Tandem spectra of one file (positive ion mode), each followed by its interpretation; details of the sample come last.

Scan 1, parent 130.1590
74.0965;18 "C4H12N+"
84.9594;5
88.9816;6
130.1593;100 "C8H20N+ (precursor)"
Identity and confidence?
The ion is C8H20N+. Likely class: Organonitrogen compounds. Confidence 1.00. Elutes at 322 s.

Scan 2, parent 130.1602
74.0965;23 "C4H12N+"
86.0962;5 "C5H12N+"
88.9815;5
130.1592;100 "C8H20N+ (precursor)"
Annotation?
The ion is C8H20N+. Likely class: Organonitrogen compounds. Confidence 0.92. Elutes at 323 s.

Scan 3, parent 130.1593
74.0968;19 "C4H12N+"
84.9600;3
86.0966;4 "C5H12N+"
130.1594;100 "C8H20N+ (precursor)"
What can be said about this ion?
The ion is C8H20N+. Likely class: Organonitrogen compounds. Confidence 1.00. Elutes at 325 s.

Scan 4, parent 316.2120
81.0701;8 "C6H9+"
84.0810;11 "C5H10N+"
102.0914;100 "C5H12NO+"
103.0950;9
115.0394;5 "C5H7O3+"
123.1168;25 "C9H15+"
128.1076;6 "C7H14NO+"
316.2127;53 "C16H30NO5+ (precursor)"
Which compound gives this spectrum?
Ion C16H30NO5+, likely [M+H]+ of C16H29NO5; structure open. Likely class: Fatty Acyls. Confidence 0.92. Elutes at 356 s.
Chance of each structure for C16H29NO5 [M+H]+: COC(=O)CCC(=O)OCCN1C(C)(C)CC(O)CC1(C)C, p=9%; CC1(C)CC(OC(=O)CCCC(=O)O)CC(C)(C)N1CCO (in silico), p=3%; COC(=O)CCC(=O)OC1CC(C)(C)N(CCO)C(C)(C)C1 (in silico), p=3%; none of these, p=85%

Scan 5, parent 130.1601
74.0965;19 "C4H12N+"
84.9602;3
86.0966;5 "C5H12N+"
130.1591;100 "C8H20N+ (precursor)"
Which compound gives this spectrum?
The ion is C8H20N+. Confidence 0.92. Elutes at 332 s.

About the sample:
Sample origin: Pseudo-nitzschia multistriata
Acquired on: Bruker Daltonics maXis series
Preparation in this study: Cells filtered, lyophilized, sequentially extracted with dichloromethane, dichloromethane:methanol 1:1 and methanol; C18 UPLC, water/acetonitrile with formic acid, positive ESI, Bruker maXis QToF data-dependent MS/MS.
Medium: artificial sea water
Material: cell pellet endo-metabolites
Study: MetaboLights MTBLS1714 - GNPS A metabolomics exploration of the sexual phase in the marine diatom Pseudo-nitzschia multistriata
